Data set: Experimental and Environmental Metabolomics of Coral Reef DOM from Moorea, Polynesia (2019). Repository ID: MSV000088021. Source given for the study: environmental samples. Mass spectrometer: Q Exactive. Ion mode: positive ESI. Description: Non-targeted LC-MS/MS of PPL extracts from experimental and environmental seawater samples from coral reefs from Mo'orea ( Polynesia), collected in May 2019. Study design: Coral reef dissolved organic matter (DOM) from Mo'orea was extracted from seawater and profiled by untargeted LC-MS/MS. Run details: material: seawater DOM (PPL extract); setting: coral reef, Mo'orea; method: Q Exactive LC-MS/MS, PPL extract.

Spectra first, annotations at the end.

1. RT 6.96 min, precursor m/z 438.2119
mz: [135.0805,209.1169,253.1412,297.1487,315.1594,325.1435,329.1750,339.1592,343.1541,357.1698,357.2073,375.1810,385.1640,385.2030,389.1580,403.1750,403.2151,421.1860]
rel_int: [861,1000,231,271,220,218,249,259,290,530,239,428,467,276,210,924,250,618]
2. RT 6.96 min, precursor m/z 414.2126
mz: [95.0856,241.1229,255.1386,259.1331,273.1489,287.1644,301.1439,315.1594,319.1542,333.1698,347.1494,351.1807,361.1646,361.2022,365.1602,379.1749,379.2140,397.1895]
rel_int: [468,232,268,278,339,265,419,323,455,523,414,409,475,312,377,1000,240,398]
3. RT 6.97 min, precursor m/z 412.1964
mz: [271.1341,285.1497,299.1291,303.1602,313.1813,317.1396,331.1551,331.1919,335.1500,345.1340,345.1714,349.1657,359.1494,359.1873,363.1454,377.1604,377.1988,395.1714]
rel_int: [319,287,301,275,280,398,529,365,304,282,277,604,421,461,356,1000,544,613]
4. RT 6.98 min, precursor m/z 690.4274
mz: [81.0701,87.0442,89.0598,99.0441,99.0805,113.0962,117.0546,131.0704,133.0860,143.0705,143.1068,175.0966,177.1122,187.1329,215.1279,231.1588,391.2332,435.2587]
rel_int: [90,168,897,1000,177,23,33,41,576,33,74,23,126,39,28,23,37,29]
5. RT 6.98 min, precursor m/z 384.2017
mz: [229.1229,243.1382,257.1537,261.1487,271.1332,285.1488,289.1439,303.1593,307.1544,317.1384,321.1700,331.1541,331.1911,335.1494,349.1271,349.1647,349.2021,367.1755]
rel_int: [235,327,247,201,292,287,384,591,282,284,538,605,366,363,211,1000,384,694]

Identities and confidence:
1 (438.2119): Ion C22H32NO8+, likely [M+NH4]+ of C22H28O8; structure open.
Peak formulas, by exact mass: 135.0805 C9H11O+ | 209.1169 C12H17O3+ | 297.1487 C19H21O3+ | 315.1594 C19H23O4+ | 325.1435 C20H21O4+ | 329.1750 C20H25O4+ | 339.1592 C21H23O4+ | 343.1541 C20H23O5+ | 357.1698 C21H25O5+ | 375.1810 C21H27O6+ | 385.1640 C22H25O6+ | 403.1750 C22H27O7+ | 421.1860 C22H29O8+
2 (414.2126): Ion C20H32NO8+, likely [M+NH4]+ of C20H28O8; structure open.
Peak formulas, by exact mass: 95.0856 C7H11+ | 255.1386 C17H19O2+ | 273.1489 C17H21O3+ | 287.1644 C18H23O3+ | 301.1439 C18H21O4+ | 315.1594 C19H23O4+ | 319.1542 C18H23O5+ | 333.1698 C19H25O5+ | 347.1494 C19H23O6+ | 351.1807 C19H27O6+ | 361.1646 C20H25O6+ | 365.1602 C19H25O7+ | 379.1749 C20H27O7+
3 (412.1964): Ion C20H30NO8+, likely [M+NH4]+ of C20H26O8; structure open.
Peak formulas, by exact mass: 271.1341 C17H19O3+ | 285.1497 C18H21O3+ | 299.1291 C18H19O4+ | 303.1602 C18H23O4+ | 317.1396 C18H21O5+ | 331.1551 C19H23O5+ | 335.1500 C18H23O6+ | 345.1340 C19H21O6+ | 349.1657 C19H25O6+ | 359.1494 C20H23O6+ | 363.1454 C19H23O7+ | 377.1604 C20H25O7+ | 395.1714 C20H27O8+
4 (690.4274): Ion C31H64NO15+, likely [M+NH4]+ of C31H60O15; structure open. Class: Organooxygen compounds.
Chance of each structure for C31H60O15 [M+NH4]+: 0.19 C#CCOCCOCCOCCOCCOCCOCCOCCOCCOCCOCCOCCOCCOCCOCCO | 0.06 C=CC(=O)OCCOCCOCCOCCOCCOCCOCCOCCOCCOCCOCCOCCOCCOCC | 0.75 something else
Peak formulas, by exact mass: 81.0701 C6H9+ | 87.0442 C4H7O2+ | 89.0598 C4H9O2+ | 99.0441 C5H7O2+ | 99.0805 C6H11O+ | 131.0704 C6H11O3+ | 133.0860 C6H13O3+ | 143.1068 C8H15O2+ | 177.1122 C8H17O4+
5 (384.2017): Ion C19H30NO7+, likely [M+NH4]+ of C19H26O7; structure open.
Peak formulas, by exact mass: 243.1382 C16H19O2+ | 257.1537 C17H21O2+ | 261.1487 C16H21O3+ | 271.1332 C17H19O3+ | 285.1488 C18H21O3+ | 289.1439 C17H21O4+ | 303.1593 C18H23O4+ | 307.1544 C17H23O5+ | 317.1384 C18H21O5+ | 321.1700 C18H25O5+ | 331.1541 C19H23O5+ | 335.1494 C18H23O6+ | 349.1647 C19H25O6+ | 367.1755 C19H27O7+
